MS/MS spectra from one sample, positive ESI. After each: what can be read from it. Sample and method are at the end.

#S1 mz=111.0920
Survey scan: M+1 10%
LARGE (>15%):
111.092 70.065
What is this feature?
Composition C6H11N2+; not identified further. RT 833 s. Collision energy 30.

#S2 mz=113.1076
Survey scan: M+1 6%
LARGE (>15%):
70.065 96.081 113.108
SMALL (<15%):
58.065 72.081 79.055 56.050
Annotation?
Ion C6H13N2+, likely [M+H]+ of C6H12N2; structure open. RT 833 s. Collision energy 30.

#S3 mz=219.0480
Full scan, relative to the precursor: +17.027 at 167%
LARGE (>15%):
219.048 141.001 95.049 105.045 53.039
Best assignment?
Ion C12H11O2S+, likely [M+H]+ of C12H10O2S; structure open. Class: Benzene and substituted derivatives. RT 834 s. Collision energy 30.
Possible structures for C12H10O2S [M+H]+ (probability): Diphenylsulfone, O=S(=O)(c1ccccc1)c1ccccc1, p=47%; other, p=53%

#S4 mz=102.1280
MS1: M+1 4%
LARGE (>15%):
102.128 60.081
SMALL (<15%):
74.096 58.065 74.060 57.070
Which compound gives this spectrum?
Composition C6H16N+; not identified further. Class: Organonitrogen compounds. RT 834 s. Collision energy 30.

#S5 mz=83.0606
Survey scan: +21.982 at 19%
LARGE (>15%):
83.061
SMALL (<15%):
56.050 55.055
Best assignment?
Ion C4H7N2+, likely [M+H]+ of C4H6N2; structure open. RT 835 s. Collision energy 30.
Possible structures for C4H6N2 [M+H]+ (probability): Fomepizole, Cc1cn[nH]c1, p=35%; 4-methylimidazole, Cc1cnc[nH]1, p=5%; N-methylpyrazole, Cn1cccn1, p=4%; 5-methyl-1H-pyrazole, Cc1ccn[nH]1, p=3%; 1-Methylimidazole, Cn1ccnc1, p=3%; other, p=50%

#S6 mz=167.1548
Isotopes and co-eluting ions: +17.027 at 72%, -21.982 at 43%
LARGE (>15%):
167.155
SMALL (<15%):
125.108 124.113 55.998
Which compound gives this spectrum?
Composition C10H19N2+; not identified further. RT 836 s. Collision energy 30.

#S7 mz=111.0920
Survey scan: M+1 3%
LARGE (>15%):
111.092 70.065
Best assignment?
Composition C6H11N2+; not identified further. RT 836 s. Collision energy 30.

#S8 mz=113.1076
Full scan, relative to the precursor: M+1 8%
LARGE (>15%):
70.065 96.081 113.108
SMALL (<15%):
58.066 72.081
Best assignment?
Ion C6H13N2+, likely [M+H]+ of C6H12N2; structure open. RT 836 s. Collision energy 30.

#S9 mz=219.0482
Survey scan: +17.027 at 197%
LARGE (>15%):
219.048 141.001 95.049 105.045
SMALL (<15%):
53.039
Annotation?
Ion C12H11O2S+, likely [M+H]+ of C12H10O2S; structure open. Class: Benzene and substituted derivatives. RT 837 s. Collision energy 30.
Possible structures for C12H10O2S [M+H]+ (probability): Diphenylsulfone, O=S(=O)(c1ccccc1)c1ccccc1, p=47%; other, p=53%

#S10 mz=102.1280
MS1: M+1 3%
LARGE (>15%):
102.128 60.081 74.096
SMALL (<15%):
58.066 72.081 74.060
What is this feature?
Composition C6H16N+; not identified further. Class: Organonitrogen compounds. RT 838 s. Collision energy 30.

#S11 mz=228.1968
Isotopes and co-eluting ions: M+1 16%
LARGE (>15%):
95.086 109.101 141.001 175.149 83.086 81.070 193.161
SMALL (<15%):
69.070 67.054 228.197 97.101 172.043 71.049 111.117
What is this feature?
Composition C13H26NO2+; not identified further. RT 838 s. Collision energy 30.

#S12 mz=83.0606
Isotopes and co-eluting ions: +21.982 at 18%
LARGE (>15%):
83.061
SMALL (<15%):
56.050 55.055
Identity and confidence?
Ion C4H7N2+, likely [M+H]+ of C4H6N2; structure open. RT 838 s. Collision energy 30.
Possible structures for C4H6N2 [M+H]+ (probability): Fomepizole, Cc1cn[nH]c1, p=35%; 4-methylimidazole, Cc1cnc[nH]1, p=5%; N-methylpyrazole, Cn1cccn1, p=4%; 5-methyl-1H-pyrazole, Cc1ccn[nH]1, p=3%; 1-Methylimidazole, Cn1ccnc1, p=3%; other, p=50%

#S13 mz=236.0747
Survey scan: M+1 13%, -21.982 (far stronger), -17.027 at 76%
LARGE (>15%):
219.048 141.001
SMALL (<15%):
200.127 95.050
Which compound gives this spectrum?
C12H10O2S, seen as [M+NH4]+; assigned to Diphenylsulfone, O=S(=O)(c1ccccc1)c1ccccc1. Class: Benzene and substituted derivatives. RT 839 s. Collision energy 30.
Possible structures for C12H10O2S [M+NH4]+ (probability): Diphenylsulfone, O=S(=O)(c1ccccc1)c1ccccc1, p=95%; other, p=5%

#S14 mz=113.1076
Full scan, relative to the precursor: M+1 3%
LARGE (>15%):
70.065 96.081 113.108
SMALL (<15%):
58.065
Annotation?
Composition C6H13N2+; not identified further. RT 840 s. Collision energy 30.

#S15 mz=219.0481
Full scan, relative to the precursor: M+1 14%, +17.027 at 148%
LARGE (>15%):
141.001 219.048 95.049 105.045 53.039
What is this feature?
Ion C12H11O2S+, likely [M+H]+ of C12H10O2S; structure open. Class: Benzene and substituted derivatives. RT 840 s. Collision energy 30.
Possible structures for C12H10O2S [M+H]+ (probability): Diphenylsulfone, O=S(=O)(c1ccccc1)c1ccccc1, p=47%; other, p=53%

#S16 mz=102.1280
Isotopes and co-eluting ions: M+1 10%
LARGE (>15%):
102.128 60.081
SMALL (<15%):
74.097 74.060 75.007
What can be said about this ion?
Composition C6H16N+; not identified further. Class: Organonitrogen compounds. RT 841 s. Collision energy 30.

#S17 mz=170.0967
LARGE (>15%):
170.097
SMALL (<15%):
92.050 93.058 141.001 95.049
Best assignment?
Composition C12H12N+; not identified further. Class: Benzene and substituted derivatives. RT 842 s. Collision energy 30.

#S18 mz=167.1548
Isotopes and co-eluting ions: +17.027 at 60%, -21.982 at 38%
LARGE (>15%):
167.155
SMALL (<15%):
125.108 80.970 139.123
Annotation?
Composition C10H19N2+; not identified further. RT 842 s. Collision energy 30.

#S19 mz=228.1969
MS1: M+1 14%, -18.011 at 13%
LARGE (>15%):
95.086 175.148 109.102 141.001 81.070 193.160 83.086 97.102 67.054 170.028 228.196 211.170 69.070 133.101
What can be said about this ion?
Composition C13H26NO2+; not identified further. RT 842 s. Collision energy 30.

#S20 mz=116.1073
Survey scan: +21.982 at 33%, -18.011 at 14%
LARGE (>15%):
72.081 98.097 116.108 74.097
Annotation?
Composition C6H14NO+; not identified further. RT 842 s. Collision energy 30.

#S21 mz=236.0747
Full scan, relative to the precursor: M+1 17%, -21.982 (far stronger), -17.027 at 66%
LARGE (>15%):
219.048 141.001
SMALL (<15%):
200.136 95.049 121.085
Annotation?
C12H10O2S, seen as [M+NH4]+; assigned to Diphenylsulfone, O=S(=O)(c1ccccc1)c1ccccc1. Class: Benzene and substituted derivatives. RT 842 s. Collision energy 30.
Possible structures for C12H10O2S [M+NH4]+ (probability): Diphenylsulfone, O=S(=O)(c1ccccc1)c1ccccc1, p=95%; other, p=5%

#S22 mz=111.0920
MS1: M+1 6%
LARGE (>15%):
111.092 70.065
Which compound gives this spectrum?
Composition C6H11N2+; not identified further. RT 843 s. Collision energy 30.

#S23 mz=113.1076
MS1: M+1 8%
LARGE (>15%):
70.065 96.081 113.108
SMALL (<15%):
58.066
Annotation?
Ion C6H13N2+, likely [M+H]+ of C6H12N2; structure open. RT 843 s. Collision energy 30.

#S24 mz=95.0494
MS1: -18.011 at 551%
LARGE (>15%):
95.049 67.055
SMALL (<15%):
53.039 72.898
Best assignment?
Composition C6H7O+; not identified further. RT 843 s. Collision energy 30.
Possible structures for C6H6O [M+H]+ (probability): bicyclo[3.1.0]hex-1(5)-en-6-one, O=c1c2c1CCC2, p=5%; 3-methylpenta-1,2,4-trien-1-one, C=CC(C)=C=C=O, p=5%; other, p=90%

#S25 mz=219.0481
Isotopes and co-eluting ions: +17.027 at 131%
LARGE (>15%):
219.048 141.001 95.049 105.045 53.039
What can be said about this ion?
Ion C12H11O2S+, likely [M+H]+ of C12H10O2S; structure open. Class: Benzene and substituted derivatives. RT 843 s. Collision energy 30.
Possible structures for C12H10O2S [M+H]+ (probability): Diphenylsulfone, O=S(=O)(c1ccccc1)c1ccccc1, p=47%; other, p=53%

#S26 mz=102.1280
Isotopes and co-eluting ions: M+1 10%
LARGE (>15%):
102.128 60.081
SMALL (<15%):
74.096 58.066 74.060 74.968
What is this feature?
Composition C6H16N+; not identified further. Class: Organonitrogen compounds. RT 844 s. Collision energy 30.

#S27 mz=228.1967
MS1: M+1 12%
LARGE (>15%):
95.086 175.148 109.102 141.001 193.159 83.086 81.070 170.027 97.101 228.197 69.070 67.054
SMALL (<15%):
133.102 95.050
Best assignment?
Composition C13H26NO2+; not identified further. RT 845 s. Collision energy 30.

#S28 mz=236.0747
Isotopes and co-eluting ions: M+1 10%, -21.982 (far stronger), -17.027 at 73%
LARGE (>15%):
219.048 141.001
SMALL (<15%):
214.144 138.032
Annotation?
Composition C12H14NO2S+; not identified further. RT 846 s. Collision energy 30.

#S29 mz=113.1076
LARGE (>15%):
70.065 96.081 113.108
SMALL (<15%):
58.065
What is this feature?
Ion C6H13N2+, likely [M+H]+ of C6H12N2; structure open. RT 846 s. Collision energy 30.

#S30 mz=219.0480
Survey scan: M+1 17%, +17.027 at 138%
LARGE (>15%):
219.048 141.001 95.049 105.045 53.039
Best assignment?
Composition C12H11O2S+; not identified further. Class: Benzene and substituted derivatives. RT 847 s. Collision energy 30.

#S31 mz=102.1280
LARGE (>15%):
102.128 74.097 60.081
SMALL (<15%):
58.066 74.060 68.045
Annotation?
Composition C6H16N+; not identified further. Class: Organonitrogen compounds. RT 847 s. Collision energy 30.

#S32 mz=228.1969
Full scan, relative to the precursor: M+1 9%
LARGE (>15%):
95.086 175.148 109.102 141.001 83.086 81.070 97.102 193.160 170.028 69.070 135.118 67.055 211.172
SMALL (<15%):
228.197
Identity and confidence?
Composition C13H26NO2+; not identified further. RT 848 s. Collision energy 30.

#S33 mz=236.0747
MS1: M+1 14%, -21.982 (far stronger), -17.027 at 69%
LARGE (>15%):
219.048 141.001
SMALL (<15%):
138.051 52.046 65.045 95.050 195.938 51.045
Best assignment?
C12H10O2S, seen as [M+NH4]+; assigned to Diphenylsulfone, O=S(=O)(c1ccccc1)c1ccccc1. Class: Benzene and substituted derivatives. RT 849 s. Collision energy 30.
Possible structures for C12H10O2S [M+NH4]+ (probability): Diphenylsulfone, O=S(=O)(c1ccccc1)c1ccccc1, p=94%; other, p=6%

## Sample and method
Organism or sample type: Homo sapiens
Instrument: Thermo Q Exactive Plus Orbitrap
Time: time point 6
Method: HILIC, positive mode
Material: jejunum lumen supernatant
Run details: factor: Time point 6
Data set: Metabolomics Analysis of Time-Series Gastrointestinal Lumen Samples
